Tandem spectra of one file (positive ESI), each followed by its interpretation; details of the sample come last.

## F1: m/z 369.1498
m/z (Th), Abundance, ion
51.0553, 0.02, 
83.0366, 0.02, 
112.1107, 0.52, C7H14N+
113.1137, 0.05, 
125.0124, 0.04, 
152.1399, 0.05, 
158.9749, 0.43, C7H5Cl2+
159.9766, 0.04, 
160.9728, 0.24, 
161.9765, 0.03, 
165.0340, 0.03, 
218.0123, 0.60, C9H10Cl2NO+
219.0172, 0.05, 
220.0092, 0.32, 
221.0166, 0.03, 
222.0055, 0.04, 
297.9739, 0.03, 
298.0742, 1.00, C15H18Cl2NO+ (C4H9N lost)
299.0782, 0.09, 
300.0710, 0.47, 
301.0750, 0.09, 
302.0667, 0.02, 
Call: CN(C(=O)Cc1ccc(Cl)c(Cl)c1)C1CCCCC1N1CCCC1; C19H26Cl2N2O, [M+H]+. No standard was run. Class: Benzene and substituted derivatives. (p = 0.91). tR 4.1 min.
Candidates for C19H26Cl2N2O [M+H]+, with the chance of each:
  CN(C(=O)Cc1ccc(Cl)c(Cl)c1)C1CCCCC1N1CCCC1 (91%)
  none of these (9%)

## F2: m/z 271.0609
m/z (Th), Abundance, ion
103.0543, 0.09, C8H7+
115.0532, 0.36, C9H7+
135.0451, 0.10, C8H7O2+
141.0694, 0.31, C11H9+
142.0707, 0.09, 
144.0577, 0.07, 
145.0636, 0.20, 
167.1427, 0.07, 
168.0598, 0.08, 
169.0628, 0.47, C12H9O+
170.0666, 0.14, 
173.0575, 0.16, C11H9O2+ (C4H2O3 lost)
174.0596, 0.06, 
183.0437, 0.06, C12H7O2+ (C3H4O3 lost)
197.0574, 0.60, C13H9O2+ (C2H2O3 lost)
198.0629, 0.12, 
201.0542, 0.22, C12H9O3+ (C3H2O2 lost)
225.0539, 0.54, C14H9O3+ (CH2O2 lost)
226.0573, 0.15, 
229.0464, 0.29, C13H9O4+ (C2H2O lost)
253.0506, 0.06, C15H9O4+ (H2O lost)
271.0591, 1.00, precursor
Call: Composition C15H11O5+; not identified further. (p = 1.00). tR 5.4 min.

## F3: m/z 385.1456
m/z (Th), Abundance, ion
108.9383, 0.10, 
110.1006, 0.08, 
112.1105, 0.46, C7H14N+
113.1065, 0.09, C6H13N2+
120.9570, 0.10, 
135.0069, 0.08, 
158.9762, 0.20, C7H5Cl2+
159.0765, 0.13, 
159.9714, 0.10, C6H4Cl2N+
160.9717, 0.18, 
168.1983, 0.09, 
182.9915, 0.10, 
186.1281, 0.09, C13H16N+
199.1235, 0.08, 
210.0879, 0.09, 
218.0132, 0.19, C9H10Cl2NO+
220.0089, 0.23, 
298.0744, 1.00, C15H18Cl2NO+ (C4H9NO lost)
299.0712, 0.19, C14H17Cl2N2O+ (C5H10O lost)
300.0729, 0.38, 
301.0774, 0.15, 
316.2446, 0.08, 
Call: C19H27Cl2N2O2+; most likely C19H26Cl2N2O2 as [M+H]+. No structure assigned. (p = 0.94). tR 4.2 min.
Candidates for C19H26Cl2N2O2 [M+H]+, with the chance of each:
  CN(C(=O)Cc1ccc(Cl)c(Cl)c1)C1CCCCC1N1CCC(O)C1 (in silico) (11%)
  CN(C(=O)Cc1ccc(Cl)c(Cl)c1)C1CCCCC1[N+]1([O-])CCCC1 (in silico) (4%)
  none of these (85%)

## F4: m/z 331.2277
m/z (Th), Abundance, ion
97.0661, 0.45, C6H9O+
104.0582, 0.12, 
105.8588, 0.13, 
109.0339, 0.15, 
109.0634, 1.00, C7H9O+
111.9525, 0.14, 
121.0994, 0.18, C9H13+
123.0793, 0.19, C8H11O+
135.1111, 0.13, 
137.0988, 0.14, 
145.0939, 0.13, 
149.0938, 0.27, C10H13O+
163.0753, 0.13, C10H11O2+
171.1177, 0.25, C13H15+
173.1362, 0.14, 
187.1461, 0.12, C14H19+
195.1187, 0.13, 
206.1100, 0.12, 
208.1243, 0.12, 
237.1585, 0.14, 
313.2152, 0.13, C21H29O2+ (H2O lost)
315.2015, 0.12, 
Call: Composition C21H31O3+; not identified further. Class: Steroids and steroid derivatives. (p = 0.99). tR 4.8 min.
Candidates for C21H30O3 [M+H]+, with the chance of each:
  hydroxyprogesterone, CC(=O)C1(O)CCC2C3CCC4=CC(=O)CCC4(C)C3CCC21C (25%)
  21-hydroxyprogesterone64-85-7, CC12CCC(=O)C=C1CCC1C2CCC2(C)C(C(=O)CO)CCC12 (9%)
  16alpha-hydroxyprogesterone, CC(=O)C1C(O)CC2C3CCC4=CC(=O)CCC4(C)C3CCC21C (7%)
  COC(=O)C1CCC2C3CCC4=CC(=O)CCC4(C)C3CCC12C (4%)
  none of these (55%)

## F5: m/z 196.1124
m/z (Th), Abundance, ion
79.0924, 0.07, 
91.0510, 0.07, 
104.0480, 0.07, C7H6N+ (C7H8 lost)
116.9454, 0.07, 
116.9670, 0.08, 
118.0632, 0.08, C8H8N+ (C6H6 lost)
152.0502, 0.10, C11H6N+ (C3H8 lost)
154.0683, 0.10, 
156.9604, 0.07, 
158.8656, 0.10, 
168.0770, 0.07, 
176.0711, 0.08, 
177.0664, 0.08, 
178.0780, 0.17, 
179.0804, 0.09, 
180.0798, 1.00, C13H10N+ (CH4 lost)
181.0880, 0.25, 
182.0917, 0.09, 
192.0787, 0.10, 
193.0842, 0.18, 
194.0947, 0.34, 
196.1115, 0.25, precursor
Call: C14H14N+; most likely C14H13N as [M+H]+. No structure assigned. (p = 0.90). tR 5.8 min.
Candidates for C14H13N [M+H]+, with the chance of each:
  c1ccc2c(c1)CCc1ccccc1N2 (24%)
  Cc1cccc(C=Cc2ccccc2)n1 (13%)
  none of these (63%)

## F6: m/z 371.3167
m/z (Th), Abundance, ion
83.0474, 0.15, C5H7O+
96.0834, 0.17, 
101.0604, 0.77, C5H9O2+
102.0651, 0.18, 
108.0779, 0.22, 
111.0433, 1.00, C6H7O2+
112.9170, 0.11, 
129.0527, 0.68, C6H9O3+
129.8468, 0.15, 
147.0641, 0.21, C6H11O4+
157.0646, 0.17, 
162.0779, 0.18, 
198.1250, 0.15, 
200.1501, 0.19, 
204.1743, 0.12, 
256.2641, 0.12, 
268.0943, 0.13, 
320.2001, 0.15, 
324.1693, 0.13, 
351.2603, 0.16, 
368.4222, 0.26, 
369.4294, 0.15, 
Call: Composition C22H43O4+; not identified further. (p = 0.95). tR 8.1 min.

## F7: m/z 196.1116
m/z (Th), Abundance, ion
56.0412, 0.08, 
87.0098, 0.09, 
91.0523, 0.07, C7H7+
101.9493, 0.07, 
106.0391, 0.05, 
106.0634, 1.00, C7H8N+ (C7H6 lost)
107.0672, 0.24, 
107.8670, 0.05, 
118.0221, 0.08, 
120.9571, 0.07, 
137.0289, 0.09, 
138.9644, 0.08, 
156.9677, 0.08, 
165.0767, 0.08, 
174.9664, 0.09, 
180.0766, 0.07, 
181.0903, 0.07, 
Call: Composition C14H14N+; not identified further. Possibly formed in the source. (p = 0.93). tR 3.8 min.

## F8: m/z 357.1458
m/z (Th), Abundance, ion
69.0942, 0.13, 
93.0966, 0.12, 
101.1070, 0.14, C5H13N2+
127.1170, 0.13, 
165.0683, 0.17, C13H9+
166.0719, 0.15, C6H16NS2+
178.0729, 0.12, C7H16NS2+
180.7984, 0.14, 
198.0434, 0.33, 
202.1120, 0.16, 
204.1004, 0.13, 
209.0390, 0.29, C14H9S+
210.0476, 1.00, 
211.0517, 0.34, 
221.7790, 0.13, 
224.0640, 0.22, 
225.0622, 0.17, 
242.0225, 0.30, 
243.0165, 0.13, 
244.0167, 0.19, 
257.0420, 0.94, C15H13S2+
258.0497, 0.35, 
Call: Methiothepin, CSc1ccc2c(c1)C(N1CCN(C)CC1)Cc1ccccc1S2; C20H24N2S2, [M+H]+. No standard was run. Class: Benzothiazepines. (p = 0.91). tR 4.5 min.
Candidates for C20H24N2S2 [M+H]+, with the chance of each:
  Methiothepin, CSc1ccc2c(c1)C(N1CCN(C)CC1)Cc1ccccc1S2 (91%)
  none of these (9%)

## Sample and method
Instrument: maXis
Preparation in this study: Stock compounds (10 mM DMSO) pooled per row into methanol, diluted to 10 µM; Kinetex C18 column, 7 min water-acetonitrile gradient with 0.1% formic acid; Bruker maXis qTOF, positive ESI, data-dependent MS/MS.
Run type: standard
Dose: 10 µM
Extract: methanol
Project: NIH Pharmacologically Active Library
